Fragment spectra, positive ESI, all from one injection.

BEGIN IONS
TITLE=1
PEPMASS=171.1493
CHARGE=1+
55.0550 10 C4H7+
72.0450 85 C3H6NO+
72.0816 4
83.0863 24 C6H11+
89.0714 99 C3H9N2O+
92.0491 3
100.1125 36 C6H14N+
128.1437 4 C8H18N+
171.1494 100 C9H19N2O+ (precursor)
END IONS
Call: C9H19N2O+; most likely C9H18N2O as [M+H]+. No structure assigned. Confidence 0.92. Elutes at 10.7 min.

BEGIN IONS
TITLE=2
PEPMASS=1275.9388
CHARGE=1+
100.1125 100 C6H14N+
128.1072 43 C7H14NO+
156.1021 54 C8H14NO2+
156.1384 70 C9H18NO+
166.1227 40 C10H16NO+
171.1493 45 C9H19N2O+
199.1442 99 C10H19N2O2+
224.1645 96 C13H22NO2+
298.2125 49 C15H28N3O3+
425.3125 47
END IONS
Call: Ion formula C66H123N12O12+; adduct and structure open. Confidence 0.91. Elutes at 10.9 min.

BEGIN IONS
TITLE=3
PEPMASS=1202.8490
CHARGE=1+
100.1125 100 C6H14N+
128.1072 45 C7H14NO+
156.1021 50 C8H14NO2+
156.1384 71 C9H18NO+
166.1228 39 C10H16NO+
171.1493 42 C9H19N2O+
199.1442 89 C10H19N2O2+
224.1645 87 C13H22NO2+
298.2126 40 C15H28N3O3+
425.3124 37
END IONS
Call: C62H112N11O12+; most likely C62H111N11O12 as [M+H]+. No structure assigned. Confidence 1.00. Elutes at 10.8 min.

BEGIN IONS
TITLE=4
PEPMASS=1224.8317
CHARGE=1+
136.0871 4 C7H10N3+
377.2533 4
490.3381 4
575.3895 6
646.4266 6
1084.7471 13 C54H99N11NaO10+
1112.7418 25 C55H99N11NaO11+
1196.8357 5 C61H111N11NaO11+
1206.8202 7 C62H109N11NaO11+
1224.8302 100 C62H111N11NaO12+ (precursor)
END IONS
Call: C62H111N11NaO12+; most likely C62H111N11O12 as [M+Na]+. No structure assigned. Confidence 1.00. Elutes at 10.9 min.

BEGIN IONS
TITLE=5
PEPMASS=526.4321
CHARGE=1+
57.0705 4
74.0971 8
89.0603 100
133.0862 48
177.1123 8
218.1241 15
264.8216 4
303.3295 6
327.2021 7 C14H31O8+
443.0990 4
END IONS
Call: C27H60NO8+; most likely C27H56O8 as [M+NH4]+. No structure assigned. Class: Organooxygen compounds. Confidence 0.95. Elutes at 10.8 min.
Chance of each structure for C27H56O8 [M+NH4]+: CCCCCCCCCCCCCOCCOCCOCCOCCOCCOCCOCCO (19%); CCCCCCCCCCCC(C)OCCOCCOCCOCCOCCOCCOCCO (in silico) (10%); none of these (71%)

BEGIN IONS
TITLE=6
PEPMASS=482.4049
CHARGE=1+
57.0706 17 C4H9+
69.0704 2
71.0862 18 C5H11+
73.0652 4 C4H9O+
74.0969 3
85.1018 12 C6H13+
89.0603 100
133.0861 39
177.1122 10
283.1748 7 C12H27O7+
END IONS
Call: C25H56NO7+; most likely C25H52O7 as [M+NH4]+. No structure assigned. Confidence 0.98. Elutes at 10.7 min.
Chance of each structure for C25H52O7 [M+NH4]+: CCCCCCCCCCCCCOCCOCCOCCOCCOCCOCCO (30%); CC(C)CCCCCCCCCCOCCOCCOCCOCCOCCOCCO (11%); none of these (59%)

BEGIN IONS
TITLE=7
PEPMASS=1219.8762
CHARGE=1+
100.1125 100 C6H14N+
128.1072 45 C7H14NO+
156.1020 52 C8H14NO2+
156.1384 75 C9H18NO+
166.1228 38 C10H16NO+
171.1493 44 C9H19N2O+
199.1442 96 C10H19N2O2+
224.1644 95 C13H22NO2+
298.2125 46 C15H28N3O3+
425.3123 43
END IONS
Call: C62H115N12O12+; most likely C62H111N11O12 as [M+NH4]+. No structure assigned. Class: Peptidomimetics. Confidence 1.00. Elutes at 10.8 min.

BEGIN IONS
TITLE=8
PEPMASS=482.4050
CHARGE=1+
57.0706 3
74.0521 3
74.0969 13
75.0715 3
87.0446 4 C4H7O2+
89.0603 100
133.0859 42
136.9147 3
177.1127 9
283.1749 10 C12H27O7+
END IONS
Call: C25H56NO7+; most likely C25H52O7 as [M+NH4]+. No structure assigned. Confidence 0.93. Elutes at 10.8 min.
Chance of each structure for C25H52O7 [M+NH4]+: CCCCCCCCCCCCCOCCOCCOCCOCCOCCOCCO (21%); CCCCCCCCCCCC(C)OCCOCCOCCOCCOCCOCCO (in silico) (12%); CC(C)CCCCCCCCCCOCCOCCOCCOCCOCCOCCO (3%); none of these (64%)

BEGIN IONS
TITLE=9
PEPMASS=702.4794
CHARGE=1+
107.0860 33 C8H11+
125.0964 100 C8H13O+
139.1119 11 C9H15O+
149.0963 38 C10H13O+
167.1069 12 C10H15O2+
261.1852 20 C17H25O2+
279.1958 23 C17H27O3+
319.2270 13 C20H31O3+
443.3174 12
461.3262 21
END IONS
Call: C37H68NO11+; most likely C37H64O11 as [M+NH4]+. No structure assigned. Confidence 1.00. Elutes at 10.9 min.
Chance of each structure for C37H64O11 [M+NH4]+: CCC1(C2OC(C3OC(O)(CO)C(C)CC3C)CC2C)CCC(C2(C)CCC3(CC(O)C(C)C(C(C)C(OC)C(C)C(=O)OC)O3)O2)O1 (12%); CCC1(C2OC(C3OC(CO)(OC)C(C)CC3C)CC2C)CCC(C2(C)CCC3(CC(O)C(C)C(C(C)C(OC)C(C)C(=O)O)O3)O2)O1 (4%); CCC1(C2CCC(CC)(C3OC(C4OC(O)(CO)C(C)CC4C)CC3C)O2)CCC2(CC(O)C(C)C(C(C)C(OC)C(C)C(=O)O)O2)O1 (3%); none of these (81%)

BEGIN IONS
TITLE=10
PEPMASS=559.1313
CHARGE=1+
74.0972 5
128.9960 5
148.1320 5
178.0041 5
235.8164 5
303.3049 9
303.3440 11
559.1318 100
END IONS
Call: No annotation. Elutes at 10.9 min.

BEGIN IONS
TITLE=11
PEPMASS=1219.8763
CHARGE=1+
100.1125 94 C6H14N+
128.1072 45 C7H14NO+
156.1020 53 C8H14NO2+
156.1384 69 C9H18NO+
171.1493 40 C9H19N2O+
199.1442 98 C10H19N2O2+
210.1490 38 C12H20NO2+
224.1645 100 C13H22NO2+
298.2125 45 C15H28N3O3+
425.3123 48
END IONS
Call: C62H115N12O12+; most likely C62H111N11O12 as [M+NH4]+. No structure assigned. Class: Peptidomimetics. Confidence 1.00. Elutes at 10.7 min.

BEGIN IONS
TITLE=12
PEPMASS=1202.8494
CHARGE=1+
100.1125 100 C6H14N+
128.1072 43 C7H14NO+
156.1021 48 C8H14NO2+
156.1384 69 C9H18NO+
166.1227 38 C10H16NO+
171.1493 43 C9H19N2O+
199.1442 87 C10H19N2O2+
224.1644 86 C13H22NO2+
298.2126 41 C15H28N3O3+
425.3124 37
END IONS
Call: C62H112N11O12+; most likely C62H111N11O12 as [M+H]+. No structure assigned. Confidence 1.00. Elutes at 10.9 min.

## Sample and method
MS platform: Q Exactive HF
Preparation in this study: Natural product mixture at 5 ug/mL; Q Exactive HF; acquisition modes DDA, DIA (SWATH-like) and AIF.
This injection: dose: 5 ug/mL; method: data-dependent acquisition (DDA), Q Exactive HF; run type: standard; material: mixture of natural product standards
Data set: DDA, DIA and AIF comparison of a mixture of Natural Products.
Keywords: DDA MS/MS, DIA, AIF, Natural Products
